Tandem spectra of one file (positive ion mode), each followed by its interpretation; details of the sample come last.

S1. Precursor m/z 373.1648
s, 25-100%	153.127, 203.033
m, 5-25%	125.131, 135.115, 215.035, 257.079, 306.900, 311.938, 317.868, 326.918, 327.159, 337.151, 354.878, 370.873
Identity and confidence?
Likely formula C21H24O6 ([M+H]+, ion C21H25O6+). Class: Coumarins and derivatives. Estimated probability 0.90. Retention time: 5.0 min.
Assigned peaks: 125.131 C9H17+; 135.115 C10H15+; 153.127 C10H17O+; 203.033 C11H7O4+; 215.035 C12H7O4+; 257.079 C15H13O4+; 327.159 C20H23O4+
Ranked candidates for C21H24O6 [M+H]+: 6',7'-Dihydroxybergamottin, CC(=CCOc1c2ccoc2cc2oc(=O)ccc12)CCC(O)C(C)(C)O: 46%; CC(=CCOc1c2occc2cc2ccc(=O)oc12)CCC(O)C(C)(C)O: 22%; CC(=CCOc1cc(=O)oc2cc3occc3cc12)CCC(O)C(C)(C)O: 7%; other: 25%

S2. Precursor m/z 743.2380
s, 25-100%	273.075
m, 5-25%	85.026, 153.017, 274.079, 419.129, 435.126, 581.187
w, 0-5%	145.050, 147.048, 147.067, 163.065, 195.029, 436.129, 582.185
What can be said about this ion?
Likely formula C33H42O19 ([M+H]+, ion C33H43O19+). Class: Flavonoids. Estimated probability 0.97. Retention time: 2.0 min.
Assigned peaks: 145.050 C6H9O4+; 153.017 C7H5O4+; 273.075 C15H13O5+; 419.129 C21H23O9+; 435.126 C21H23O10+; 581.187 C27H33O14+

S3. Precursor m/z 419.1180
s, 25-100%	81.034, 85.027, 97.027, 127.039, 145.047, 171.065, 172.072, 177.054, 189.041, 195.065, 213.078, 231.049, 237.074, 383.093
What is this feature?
Likely formula C17H22O12 ([M+H]+, ion C17H23O12+). Estimated probability 0.93. Retention time: 1.4 min.
Assigned peaks: 81.034 C5H5O+; 85.027 C4H5O2+; 97.027 C5H5O2+; 127.039 C6H7O3+; 171.065 C8H11O4+; 177.054 C10H9O3+; 195.065 C10H11O4+; 231.049 C9H11O7+; 237.074 C12H13O5+
Ranked candidates for C17H22O12 [M+H]+: COc1cc(OC2OC(COC(=O)CC(=O)O)C(O)C(O)C2O)cc(OC)c1O (in silico): 10%; COc1cc(OC2OC(COC(=O)CC(=O)O)C(O)C(O)C2O)cc(O)c1OC (in silico): 3%; other: 87%

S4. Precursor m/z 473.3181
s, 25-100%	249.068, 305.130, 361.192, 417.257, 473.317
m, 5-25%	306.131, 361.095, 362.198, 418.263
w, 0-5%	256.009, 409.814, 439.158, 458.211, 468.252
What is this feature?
Likely formula C29H45O3P ([M+H]+, ion C29H46O3P+). Class: Benzene and substituted derivatives. Estimated probability 0.91. Retention time: 11.5 min.
Assigned peaks: 305.130 C17H22O3P+; 361.192 C21H30O3P+; 417.257 C25H38O3P+; 473.317 C29H46O3P+ (precursor)
Ranked candidates for C29H45O3P [M+H]+: CC(C)(C)c1ccc(OP(C)(=O)Oc2ccc(C(C)(C)C)cc2C(C)(C)C)c(C(C)(C)C)c1: 25%; bis(2,4-ditert-butylphenyl) methyl phosphite, COP(Oc1ccc(C(C)(C)C)cc1C(C)(C)C)Oc1ccc(C(C)(C)C)cc1C(C)(C)C: 14%; Cc1cc(C(C)(C)C)c(OP(O)Oc2ccc(C(C)(C)C)cc2C(C)(C)C)c(C(C)(C)C)c1: 11%; other: 50%

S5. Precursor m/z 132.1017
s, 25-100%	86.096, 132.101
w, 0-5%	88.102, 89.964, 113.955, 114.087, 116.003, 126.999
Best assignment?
Likely formula C6H13NO2 ([M+H]+, ion C6H14NO2+). Class: Carboxylic acids and derivatives. Estimated probability 0.99. Retention time: 0.4 min.
Assigned peaks: 86.096 C5H12N+; 132.101 C6H14NO2+ (precursor)
Ranked candidates for C6H13NO2 [M+H]+: Leucine, CC(C)CC(N)C(=O)O: 18%; Isoleucine, CCC(C)C(N)C(=O)O: 5%; other: 77%

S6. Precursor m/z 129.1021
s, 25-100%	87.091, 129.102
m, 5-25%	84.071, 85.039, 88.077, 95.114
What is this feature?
Likely formula C6H12N2O ([M+H]+, ion C6H13N2O+). Estimated probability 0.93. Retention time: 14.6 min.
Assigned peaks: 85.039 C3H5N2O+; 87.091 C4H11N2+; 129.102 C6H13N2O+ (precursor)
Ranked candidates for C6H12N2O [M+H]+: 1-Acetylpiperazine, CC(=O)N1CCNCC1: 15%; N-ethyl-N-(methyliminomethyl)acetamide, CCN(C=NC)C(C)=O: 4%; other: 81%

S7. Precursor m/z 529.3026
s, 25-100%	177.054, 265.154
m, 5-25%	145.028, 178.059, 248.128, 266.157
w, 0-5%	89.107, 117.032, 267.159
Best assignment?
Composition C28H41N4O6+; not identified further. Class: Cinnamic acids and derivatives. Estimated probability 0.99. Retention time: 1.5 min.
Assigned peaks: 145.028 C9H5O2+; 177.054 C10H9O3+; 248.128 C14H18NO3+; 265.154 C14H21N2O3+

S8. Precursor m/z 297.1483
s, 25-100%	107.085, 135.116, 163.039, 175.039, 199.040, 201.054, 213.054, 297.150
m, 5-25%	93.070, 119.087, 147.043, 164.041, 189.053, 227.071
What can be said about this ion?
Composition C19H21O3+; not identified further. Class: Prenol lipids. Estimated probability 1.00. Retention time: 6.1 min.
Assigned peaks: 93.070 C7H9+; 107.085 C8H11+; 135.116 C10H15+; 147.043 C9H7O2+; 163.039 C9H7O3+; 175.039 C10H7O3+; 189.053 C11H9O3+; 199.040 C12H7O3+; 201.054 C12H9O3+; 213.054 C13H9O3+; 227.071 C14H11O3+; 297.150 C19H21O3+ (precursor)

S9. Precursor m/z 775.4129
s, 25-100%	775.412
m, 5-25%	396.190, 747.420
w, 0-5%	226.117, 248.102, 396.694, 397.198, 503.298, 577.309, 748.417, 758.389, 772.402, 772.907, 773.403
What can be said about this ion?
Likely formula C38H56N8O8 ([M+Na]+, ion C38H56N8NaO8+). Class: Carboxylic acids and derivatives. Another ion of the same compound would help confirm this. Estimated probability 0.90. Retention time: 4.6 min.
Assigned peaks: 747.420 C37H56N8NaO7+; 758.389 C38H53N7NaO8+; 775.412 C38H56N8NaO8+ (precursor)

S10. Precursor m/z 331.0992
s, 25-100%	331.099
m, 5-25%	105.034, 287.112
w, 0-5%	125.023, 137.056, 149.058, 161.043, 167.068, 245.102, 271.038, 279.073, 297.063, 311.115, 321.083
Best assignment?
Likely formula C12H20O9 ([M+Na]+, ion C12H20NaO9+). Another ion of the same compound would help confirm this. Estimated probability 0.92. Retention time: 1.4 min.
Assigned peaks: 105.034 C7H5O+; 125.023 C6H5O3+; 137.056 C6H10NaO2+; 149.058 C7H10NaO2+; 245.102 C11H17O6+; 279.073 C10H15O9+; 287.112 C11H20NaO7+; 331.099 C12H20NaO9+ (precursor)

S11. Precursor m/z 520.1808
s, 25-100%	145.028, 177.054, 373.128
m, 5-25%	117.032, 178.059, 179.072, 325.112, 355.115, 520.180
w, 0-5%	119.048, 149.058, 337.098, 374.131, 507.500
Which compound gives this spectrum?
Composition C25H30NO11+; not identified further. Class: Carboxylic acids and derivatives. Estimated probability 0.97. Retention time: 2.2 min.
Assigned peaks: 117.032 C8H5O+; 145.028 C9H5O2+; 177.054 C10H9O3+; 325.112 C12H21O10+; 355.115 C20H19O6+; 373.128 C20H21O7+; 520.180 C25H30NO11+ (precursor)

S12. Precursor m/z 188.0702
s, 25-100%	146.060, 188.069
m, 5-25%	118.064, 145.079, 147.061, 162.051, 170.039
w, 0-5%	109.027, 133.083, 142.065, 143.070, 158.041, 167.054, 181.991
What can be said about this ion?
Composition C11H10NO2+; not identified further. Estimated probability 0.99. Retention time: 1.3 min.
Assigned peaks: 109.027 C6H5O2+; 118.064 C8H8N+; 142.065 C10H8N+; 146.060 C9H8NO+; 188.069 C11H10NO2+ (precursor)

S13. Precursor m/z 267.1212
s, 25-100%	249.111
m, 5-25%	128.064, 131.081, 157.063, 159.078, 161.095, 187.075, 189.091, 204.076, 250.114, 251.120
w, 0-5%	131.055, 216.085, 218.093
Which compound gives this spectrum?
Likely formula C14H18O5 ([M+H]+, ion C14H19O5+). Estimated probability 0.91. Retention time: 2.5 min.
Assigned peaks: 157.063 C11H9O+; 161.095 C11H13O+; 187.075 C12H11O2+; 189.091 C12H13O2+; 249.111 C14H17O4+

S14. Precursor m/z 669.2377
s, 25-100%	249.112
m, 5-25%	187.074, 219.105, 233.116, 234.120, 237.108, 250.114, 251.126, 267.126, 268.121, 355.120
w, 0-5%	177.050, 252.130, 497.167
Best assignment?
Likely formula C31H40O16 ([M+H]+, ion C31H41O16+). Estimated probability 0.92. Retention time: 2.8 min.
Assigned peaks: 187.074 C12H11O2+; 233.116 C14H17O3+; 249.112 C14H17O4+; 251.126 C14H19O4+; 355.120 C13H23O11+; 497.167 C23H29O12+
Ranked candidates for C31H40O16 [M+H]+: COc1cc(C2c3c(cc(OC)c(O)c3OC)CC(CO)C2COC2OC(COC(=O)CC(=O)O)C(O)C(O)C2O)cc(OC)c1O (in silico): 16%; COc1cc(C2c3c(cc(OC)c(O)c3OC)CC(COC3OC(COC(=O)CC(=O)O)C(O)C(O)C3O)C2CO)cc(OC)c1O (in silico): 4%; other: 80%

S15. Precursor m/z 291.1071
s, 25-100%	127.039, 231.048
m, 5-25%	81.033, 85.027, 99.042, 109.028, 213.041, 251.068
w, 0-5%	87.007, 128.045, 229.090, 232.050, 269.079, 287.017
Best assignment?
Composition C12H19O8+; not identified further. Class: Organooxygen compounds. Estimated probability 1.00. Retention time: 1.4 min.
Assigned peaks: 81.033 C5H5O+; 85.027 C4H5O2+; 87.007 C3H3O3+; 99.042 C5H7O2+; 109.028 C6H5O2+; 127.039 C6H7O3+; 231.048 C9H11O7+
Ranked candidates for C12H20O9 [M+H-H2O]+: CC(C)OC1OC(COC(=O)CC(=O)O)C(O)C(O)C1O (in silico): 18%; other: 82%

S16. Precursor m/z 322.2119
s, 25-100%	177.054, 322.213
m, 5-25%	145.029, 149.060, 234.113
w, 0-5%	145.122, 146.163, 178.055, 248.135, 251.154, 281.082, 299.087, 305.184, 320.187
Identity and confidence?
Likely formula C17H27N3O3 ([M+H]+, ion C17H28N3O3+). Estimated probability 0.93. Retention time: 1.3 min.
Assigned peaks: 145.029 C9H5O2+; 145.122 C8H17O2+; 149.060 C9H9O2+; 177.054 C10H9O3+; 234.113 C13H16NO3+; 251.154 C17H19N2+; 305.184 C17H25N2O3+; 322.213 C17H28N3O3+ (precursor)
Ranked candidates for C17H27N3O3 [M+H]+: COc1cc(C=CC(=O)NCCCCNCCCN)ccc1O: 36%; COc1cc(C=CC(=O)NCCCNCCCCN)ccc1O (in silico): 13%; other: 51%

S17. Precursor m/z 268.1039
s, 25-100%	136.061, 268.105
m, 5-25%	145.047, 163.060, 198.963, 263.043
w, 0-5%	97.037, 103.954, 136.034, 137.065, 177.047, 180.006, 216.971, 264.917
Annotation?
Likely formula C10H13N5O4 ([M+H]+, ion C10H14N5O4+). Class: Purine nucleosides. Estimated probability 0.90. Retention time: 0.6 min.
Assigned peaks: 163.060 C7H7N4O+; 268.105 C10H14N5O4+ (precursor)
Ranked candidates for C10H13N5O4 [M+H]+: Adenosine, Nc1ncnc2c1ncn2C1OC(CO)C(O)C1O: 10%; other: 90%

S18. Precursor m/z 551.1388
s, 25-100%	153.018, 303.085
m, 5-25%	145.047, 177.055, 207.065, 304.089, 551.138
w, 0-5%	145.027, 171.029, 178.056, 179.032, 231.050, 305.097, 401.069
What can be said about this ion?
Likely formula C25H26O14 ([M+H]+, ion C25H27O14+). Estimated probability 0.92. Retention time: 3.2 min.
Assigned peaks: 153.018 C7H5O4+; 171.029 C7H7O5+; 177.055 C10H9O3+; 207.065 C11H11O4+; 303.085 C16H15O6+; 401.069 C16H17O12+; 551.138 C25H27O14+ (precursor)
Ranked candidates for C25H26O14 [M+H]+: COc1ccc(C2CC(=O)c3c(O)cc(OC4OC(COC(=O)CC(=O)O)C(O)C(O)C4O)cc3O2)cc1O (in silico): 19%; other: 81%

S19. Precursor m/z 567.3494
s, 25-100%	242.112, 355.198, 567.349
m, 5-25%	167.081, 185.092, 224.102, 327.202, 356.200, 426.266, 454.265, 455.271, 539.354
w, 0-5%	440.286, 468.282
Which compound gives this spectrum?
Likely formula C27H46N6O7 ([M+H]+, ion C27H47N6O7+). Class: Carboxylic acids and derivatives. Estimated probability 1.00. Retention time: 3.7 min.
Assigned peaks: 167.081 C8H11N2O2+; 185.092 C8H13N2O3+; 224.102 C10H14N3O3+; 327.202 C15H27N4O4+; 355.198 C16H27N4O5+; 468.282 C22H38N5O6+; 539.354 C26H47N6O6+; 567.349 C27H47N6O7+ (precursor)
Ranked candidates for C27H46N6O7 [M+H]+: Cyclo(glycylleucylvalylleucylprolylseryl), CC(C)CC1N=C(O)C(C(C)C)N=C(O)C(CC(C)C)N=C(O)CN=C(O)C(CO)N=C(O)C2CCCN2C1=O: 9%; CCC(C)C1NC(=O)CNC(=O)C(CO)NC(=O)C2CCCN2C(=O)C(C(C)CC)NC(=O)C(C(C)C)NC1=O (in silico): 6%; other: 85%

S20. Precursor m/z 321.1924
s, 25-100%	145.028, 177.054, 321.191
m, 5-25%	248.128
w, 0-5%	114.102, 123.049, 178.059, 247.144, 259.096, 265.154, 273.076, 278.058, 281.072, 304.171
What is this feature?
Likely formula C16H24N4O3 ([M+H]+, ion C16H25N4O3+). Class: Cinnamic acids and derivatives. Estimated probability 0.92. Retention time: 1.9 min.
Assigned peaks: 114.102 C5H12N3+; 145.028 C9H5O2+; 177.054 C10H9O3+; 247.144 C14H19N2O2+; 248.128 C14H18NO3+; 265.154 C14H21N2O3+; 321.191 C16H25N4O3+ (precursor)
Ranked candidates for C16H24N4O3 [M+H]+: CN=C(N)NCCCCNC(=O)C=Cc1ccc(O)c(OC)c1 (in silico): 20%; other: 80%

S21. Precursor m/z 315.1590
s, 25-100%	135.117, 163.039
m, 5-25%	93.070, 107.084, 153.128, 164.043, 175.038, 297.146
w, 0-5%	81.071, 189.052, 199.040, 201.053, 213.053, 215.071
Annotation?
Likely formula C19H22O4 ([M+H]+, ion C19H23O4+). Estimated probability 0.75. Retention time: 6.1 min.
Assigned peaks: 93.070 C7H9+; 107.084 C8H11+; 135.117 C10H15+; 153.128 C10H17O+; 163.039 C9H7O3+; 175.038 C10H7O3+; 297.146 C19H21O3+
Ranked candidates: CC(=CCOc1ccc2ccc(=O)oc2c1)CCC1OC1(C)C as [M+H]+: 13%; Marmin, CC(=CCOc1ccc2ccc(=O)oc2c1)CCC(O)C(C)(C)O as [M+H-H2O]+: 12%; C=C(C)C(O)CCC(C)=CCOc1ccc2ccc(=O)oc2c1 as [M+H]+: 6%; 7-(8-hydroxy-3,7-dimethylocta-2,6-dienoxy)chromen-2-one, CC(=CCCC(C)=CCOc1ccc2ccc(=O)oc2c1)CO as [M+H]+: 3%; other: 66%

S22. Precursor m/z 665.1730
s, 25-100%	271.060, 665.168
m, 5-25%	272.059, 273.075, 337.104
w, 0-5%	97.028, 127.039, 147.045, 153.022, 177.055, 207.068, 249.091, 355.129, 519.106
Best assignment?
Composition C30H33O17+; not identified further. Estimated probability 0.99. Retention time: 3.2 min.
Assigned peaks: 271.060 C15H11O5+; 273.075 C15H13O5+; 337.104 C20H17O5+; 665.168 C30H33O17+ (precursor)

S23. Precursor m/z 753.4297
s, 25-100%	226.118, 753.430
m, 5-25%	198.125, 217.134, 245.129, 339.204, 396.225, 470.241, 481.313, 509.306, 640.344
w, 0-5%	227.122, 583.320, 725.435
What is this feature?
Likely formula C38H56N8O8 ([M+H]+, ion C38H57N8O8+). Class: Carboxylic acids and derivatives. Estimated probability 0.96. Retention time: 4.6 min.
Assigned peaks: 217.134 C13H17N2O+; 226.118 C10H16N3O3+; 725.435 C37H57N8O7+; 753.430 C38H57N8O8+ (precursor)

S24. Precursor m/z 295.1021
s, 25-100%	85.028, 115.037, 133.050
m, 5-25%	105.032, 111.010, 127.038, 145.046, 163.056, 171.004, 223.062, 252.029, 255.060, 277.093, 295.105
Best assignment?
Composition C11H19O9+; not identified further. Estimated probability 0.94. Retention time: 1.2 min.
Assigned peaks: 85.028 C4H5O2+; 105.032 C7H5O+; 115.037 C5H7O3+; 127.038 C6H7O3+; 133.050 C5H9O4+; 277.093 C11H17O8+; 295.105 C11H19O9+ (precursor)

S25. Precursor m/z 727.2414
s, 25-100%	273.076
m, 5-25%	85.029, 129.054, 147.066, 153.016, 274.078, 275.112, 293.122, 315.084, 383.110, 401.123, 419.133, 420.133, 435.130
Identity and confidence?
Likely formula C33H42O18 ([M+H]+, ion C33H43O18+). Class: Flavonoids. Estimated probability 0.98. Retention time: 2.5 min.
Assigned peaks: 85.029 C4H5O2+; 129.054 C6H9O3+; 147.066 C6H11O4+; 273.076 C15H13O5+; 275.112 C12H19O7+; 293.122 C12H21O8+; 315.084 C17H15O6+; 383.110 C21H19O7+; 401.123 C21H21O8+; 419.133 C21H23O9+
Ranked candidates for C33H42O18 [M+H]+: Naringin 6''-rhamnoside, CC1OC(OCC2OC(Oc3cc(O)c4c(c3)OC(c3ccc(O)cc3)CC4=O)C(OC3OC(C)C(O)C(O)C3O)C(O)C2O)C(O)C(O)C1O: 16%; CC1OC(OC2C(OC3C(Oc4cc(O)c5c(c4)OC(c4ccc(O)cc4)CC5=O)OC(CO)C(O)C3O)OC(C)C(O)C2O)C(O)C(O)C1O (in silico): 4%; other: 80%

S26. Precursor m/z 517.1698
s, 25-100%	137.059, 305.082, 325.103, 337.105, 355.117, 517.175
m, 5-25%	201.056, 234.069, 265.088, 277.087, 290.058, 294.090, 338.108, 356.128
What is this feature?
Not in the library, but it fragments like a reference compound (COc1cc(C2Oc3c(OC)cc(C=CC(=O)OC4CC(O)(C(=O)O)CC(O)C4O)cc3C2CO)ccc1O) offset by -30.0106 = -CH2O. Formula C26H28O11, [M+H]+. The scaffold is a hypothesis. Retention time: 3.5 min.
Assigned peaks: 137.059 C8H9O2+; 201.056 C12H9O3+; 277.087 C18H13O3+; 305.082 C19H13O4+; 325.103 C19H17O5+; 337.105 C20H17O5+; 355.117 C20H19O6+; 517.175 C26H29O11+ (precursor)

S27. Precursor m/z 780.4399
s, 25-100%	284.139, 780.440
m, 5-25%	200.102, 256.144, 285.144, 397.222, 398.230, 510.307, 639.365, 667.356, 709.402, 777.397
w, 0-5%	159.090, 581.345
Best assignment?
Likely formula C39H57N9O8 ([M+H]+, ion C39H58N9O8+). Class: Carboxylic acids and derivatives. Estimated probability 0.93. Retention time: 4.8 min.
Assigned peaks: 159.090 C10H11N2+; 200.102 C8H14N3O3+; 256.144 C15H18N3O+; 284.139 C16H18N3O2+; 709.402 C36H53N8O7+; 780.440 C39H58N9O8+ (precursor)

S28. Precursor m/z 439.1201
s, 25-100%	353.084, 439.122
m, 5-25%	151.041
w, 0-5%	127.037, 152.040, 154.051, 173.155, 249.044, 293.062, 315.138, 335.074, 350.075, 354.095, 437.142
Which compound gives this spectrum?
Likely formula C18H24O11 ([M+Na]+, ion C18H24NaO11+). Class: Tannins. Estimated probability 0.91. Retention time: 2.3 min.
Assigned peaks: 127.037 C4H8NaO3+; 293.062 C12H14NaO7+; 439.122 C18H24NaO11+ (precursor)
Ranked candidates for C18H24O11 [M+Na]+: COc1cc(C(=O)OCC2OC(OC(C)(C)C(=O)O)C(O)C(O)C2O)ccc1O (in silico): 22%; other: 78%

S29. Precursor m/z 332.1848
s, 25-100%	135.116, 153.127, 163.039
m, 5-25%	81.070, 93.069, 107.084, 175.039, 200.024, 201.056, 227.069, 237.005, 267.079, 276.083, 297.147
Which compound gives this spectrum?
Likely formula C19H22O4 ([M+NH4]+, ion C19H26NO4+). Estimated probability 0.97. Retention time: 6.1 min.
Assigned peaks: 81.070 C6H9+; 93.069 C7H9+; 107.084 C8H11+; 135.116 C10H15+; 153.127 C10H17O+; 163.039 C9H7O3+; 175.039 C10H7O3+; 201.056 C12H9O3+; 297.147 C19H21O3+
Ranked candidates for C19H22O4 [M+NH4]+: CC(=CCOc1ccc2ccc(=O)oc2c1)CCC1OC1(C)C: 10%; C=C(C)C(O)CCC(C)=CCOc1ccc2ccc(=O)oc2c1: 3%; other: 87%

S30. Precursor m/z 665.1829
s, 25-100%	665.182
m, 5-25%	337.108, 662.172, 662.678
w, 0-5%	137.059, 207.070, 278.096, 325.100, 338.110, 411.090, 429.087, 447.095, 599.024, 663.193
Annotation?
Composition C32H34NaO14+; not identified further. Another ion of the same compound would help confirm this. Estimated probability 0.96. Retention time: 3.3 min.
Assigned peaks: 137.059 C8H9O2+; 447.095 C21H19O11+; 665.182 C32H34NaO14+ (precursor)

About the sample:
Source: Citrus sinensis
Instrument: maXis 4G
Preparation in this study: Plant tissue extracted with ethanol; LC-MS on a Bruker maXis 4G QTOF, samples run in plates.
Material: Budwood
Genotype: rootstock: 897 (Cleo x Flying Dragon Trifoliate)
Health: Unclassified
Strain: Ruby Red
Hlb disease rating: 2.5
Project: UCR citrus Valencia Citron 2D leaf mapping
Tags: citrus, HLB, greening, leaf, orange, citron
